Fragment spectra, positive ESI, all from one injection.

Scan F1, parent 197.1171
m=55.0548;h=6 [C4H7+ (loss of C7H10O3)]
m=67.0546;h=8 [C5H7+ (loss of C6H10O3)]
m=69.0702;h=13 [C5H9+ (loss of C6H8O3)]
m=79.0545;h=6 [C6H7+ (loss of C5H10O3)]
m=81.0337;h=100 [C5H5O+ (loss of C6H12O2)]
m=81.0700;h=7 [C6H9+ (loss of C5H8O3)]
m=83.0493;h=16 [C5H7O+ (loss of C6H10O2)]
m=83.0857;h=7 [C6H11+ (loss of C5H6O3)]
m=91.0543;h=17 [C7H7+ (loss of C4H10O3)]
m=95.0492;h=9 [C6H7O+ (loss of C5H10O2)]
m=97.0648;h=9 [C6H9O+ (loss of C5H8O2)]
m=105.0699;h=9 [C8H9+ (loss of C3H8O3)]
m=119.0856;h=7 [C9H11+ (loss of C2H6O3)]
m=133.1012;h=15
m=151.1118;h=5 [C10H15O+ (loss of CH2O2)]
m=161.0961;h=7 [C11H13O+ (loss of 2 H2O)]
m=179.1066;h=14 [C11H15O2+ (loss of H2O)]
m=197.1172;h=8 [C11H17O3+ precursor]
ID: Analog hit: Dihydrojasmonic Acid | CCCCCC1C(=O)CCC1CC(=O)O | [M+H-H2O]+ | delta +1.9793 | +O -CH2. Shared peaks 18, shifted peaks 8. That gives C11H17O3+. Treat the relationship as a lead only. RT 5.5 min.

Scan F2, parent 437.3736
m=56.0500;h=6 [C3H6N+]
m=81.0700;h=5 [C6H9+]
m=93.0700;h=4 [C7H9+]
m=95.0856;h=6 [C7H11+]
m=101.0708;h=5 [C4H9N2O+]
m=107.0856;h=5 [C8H11+]
m=109.1015;h=4 [C8H13+]
m=115.0866;h=7 [C5H11N2O+]
m=121.1014;h=5
m=143.0814;h=7 [C6H11N2O2+]
m=144.0657;h=6 [C6H10NO3+]
m=161.0922;h=20 [C6H13N2O3+]
m=179.1434;h=4 [C12H19O+]
m=193.1700;h=9 [C12H21N2+]
m=277.2177;h=4
m=321.2552;h=9
m=419.3643;h=60 [C26H47N2O2+ (loss of H2O)]
m=437.3760;h=100 [C26H49N2O3+ precursor]
ID: Best ion formula, uncertain: C26H49N2O3+. RT 5.5 min.

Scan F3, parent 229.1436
m=67.0546;h=10 [C5H7+ (loss of C7H14O4)]
m=81.0701;h=26 [C6H9+ (loss of C6H12O4)]
m=91.0542;h=12 [C7H7+ (loss of C5H14O4)]
m=97.0647;h=7 [C6H9O+ (loss of C6H12O3)]
m=105.0699;h=20 [C8H9+ (loss of C4H12O4)]
m=107.0856;h=8 [C8H11+ (loss of C4H10O4)]
m=109.1013;h=8 [C8H13+ (loss of C4H8O4)]
m=119.0855;h=20 [C9H11+ (loss of C3H10O4)]
m=121.1013;h=14
m=123.1168;h=22 [C9H15+ (loss of C3H6O4)]
m=131.0856;h=7
m=133.1013;h=7
m=147.1168;h=100 [C11H15+ (loss of CH6O4)]
m=157.1011;h=19 [C12H13+ (loss of H8O4)]
m=165.1274;h=40 [C11H17O+ (loss of CH2O2 + H2O)]
m=175.1118;h=21 [C12H15O+ (loss of 3 H2O)]
m=193.1222;h=8 [C12H17O2+ (loss of 2 H2O)]
m=229.1432;h=72 [C12H21O4+ precursor]
ID: C12H20O4, seen as [M+H]+: FA 12:2;O2. The places of the oxygens and of any double bond are not determined. RT 5.5 min.

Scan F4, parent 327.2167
m=55.0548;h=17 [C4H7+]
m=67.0546;h=24 [C5H7+]
m=71.0859;h=35 [C5H11+]
m=79.0544;h=25 [C6H7+]
m=81.0700;h=22 [C6H9+]
m=83.0493;h=25 [C5H7O+]
m=83.0857;h=29 [C6H11+]
m=91.0543;h=19 [C7H7+]
m=93.0699;h=29 [C7H9+]
m=95.0491;h=17 [C6H7O+]
m=95.0856;h=25 [C7H11+]
m=99.0805;h=29 [C6H11O+]
m=109.1013;h=17 [C8H13+]
m=119.0857;h=18 [C9H11+]
m=147.1168;h=44 [C11H15+ (loss of C7H16O5)]
m=151.1119;h=33 [C10H15O+ (loss of C8H16O4)]
m=153.1274;h=100 [C10H17O+ (loss of C8H14O4)]
m=193.1223;h=21 [C12H17O2+ (loss of C6H14O3)]
ID: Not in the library, but it fragments like FA 18:3;O offset by +31.9898 = +O2. (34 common, 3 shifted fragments) Ion C18H31O5+, neutral C18H30O5. Most simply two more oxygens, position undetermined. Treat the relationship as a lead only. RT 5.5 min.

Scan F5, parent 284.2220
m=67.0547;h=5 [C5H7+]
m=71.0859;h=18 [C5H11+]
m=95.0856;h=13 [C7H11+ (loss of C9H19NO3)]
m=97.1012;h=11 [C7H13+ (loss of C9H17NO3)]
m=99.0805;h=13 [C6H11O+ (loss of C10H19NO2)]
m=107.0856;h=6 [C8H11+ (loss of C8H19NO3)]
m=109.1012;h=8 [C8H13+ (loss of C8H17NO3)]
m=114.1278;h=88 [C7H16N+ (loss of C9H14O3)]
m=125.0960;h=10 [C8H13O+ (loss of C8H17NO2)]
m=130.1226;h=9 [C7H16NO+ (loss of C9H14O2)]
m=137.0960;h=5 [C9H13O+ (loss of C7H17NO2)]
m=140.1071;h=7 [C8H14NO+ (loss of C8H16O2)]
m=155.1066;h=18 [C9H15O2+ (loss of C7H15NO)]
m=168.1383;h=57 [C10H18NO+ (loss of C6H12O2)]
m=170.1174;h=10 [C9H16NO2+ (loss of C7H14O)]
m=186.1489;h=41 [C10H20NO2+ (loss of C6H10O)]
m=266.2115;h=39 [C16H28NO2+ (loss of H2O)]
m=284.2218;h=100 [C16H30NO3+ precursor]
ID: Ion formula C16H30NO3+; adduct and structure open. RT 5.5 min.

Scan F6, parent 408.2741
m=67.0545;h=6 [C5H7+]
m=81.0700;h=11 [C6H9+]
m=84.0445;h=37 [C4H6NO+]
m=93.0699;h=9 [C7H9+]
m=95.0855;h=11 [C7H11+]
m=102.0550;h=28 [C4H8NO2+]
m=107.0856;h=8 [C8H11+]
m=121.1012;h=9
m=130.0499;h=67 [C5H8NO3+]
m=131.0855;h=4 [C10H11+]
m=135.1169;h=7 [C10H15+]
m=145.1012;h=5 [C11H13+]
m=148.0604;h=100 [C5H10NO4+]
m=149.1324;h=6 [C11H17+]
m=163.1481;h=5 [C12H19+]
m=177.1635;h=4 [C13H21+]
m=243.2108;h=10 [C18H27+ (loss of C5H11NO5)]
m=261.2213;h=18 [C18H29O+ (loss of C5H9NO4)]
ID: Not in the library, but it fragments like FA 19:2 amide of glutamic acid offset by -16.0313 = -CH4. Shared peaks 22, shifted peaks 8. Formula C23H37NO5, [M+H]+. RT 5.6 min.

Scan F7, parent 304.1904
m=55.0548;h=4 [C4H7+]
m=57.0704;h=12 [C4H9+]
m=79.0544;h=4 [C6H7+]
m=85.0649;h=12 [C5H9O+]
m=94.0288;h=4 [C5H4NO+]
m=107.0855;h=8 [C8H11+ (loss of C10H15NO3)]
m=125.0961;h=6 [C8H13O+ (loss of C10H13NO2)]
m=136.0393;h=4
m=152.1070;h=13 [C9H14NO+ (loss of C9H12O2)]
m=160.0758;h=8 [C10H10NO+ (loss of C8H16O2)]
m=174.1277;h=4
m=178.0862;h=66 [C10H12NO2+ (loss of C8H14O)]
m=192.1383;h=5 [C12H18NO+ (loss of C6H8O2)]
m=202.1224;h=4
m=220.1333;h=100 [C13H18NO2+ (loss of C5H8O)]
m=276.1961;h=5 [C17H26NO2+ (loss of CO)]
m=286.1803;h=7 [C18H24NO2+ (loss of H2O)]
m=304.1913;h=6 [C18H26NO3+ precursor]
ID: Ion formula C18H26NO3+; adduct and structure open. RT 5.6 min.

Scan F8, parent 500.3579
m=57.0704;h=18 [C4H9+]
m=74.0603;h=55 [C3H8NO+]
m=85.1013;h=75 [C6H13+]
m=95.0856;h=16 [C7H11+]
m=97.1012;h=24 [C7H13+]
m=109.1013;h=19 [C8H13+]
m=113.0961;h=100 [C7H13O+]
m=125.0961;h=20 [C8H13O+]
m=156.1384;h=26 [C9H18NO+]
m=182.1177;h=21 [C10H16NO2+]
m=184.1331;h=17 [C10H18NO2+]
m=198.1488;h=72 [C11H20NO2+]
m=212.1279;h=16 [C11H18NO3+]
m=216.1595;h=18 [C11H22NO3+]
m=310.2374;h=24 [C18H32NO3+ (loss of C9H18O4)]
m=340.2484;h=68 [C19H34NO4+ (loss of C8H16O3)]
m=372.2375;h=16 [C19H34NO6+ (loss of C8H16O)]
m=500.3588;h=79 [C27H50NO7+ precursor]
ID: Best ion formula, uncertain: C27H50NO7+. RT 5.6 min.

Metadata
Source given for the study: environmental samples
Mass spectrometer: Q Exactive
Method: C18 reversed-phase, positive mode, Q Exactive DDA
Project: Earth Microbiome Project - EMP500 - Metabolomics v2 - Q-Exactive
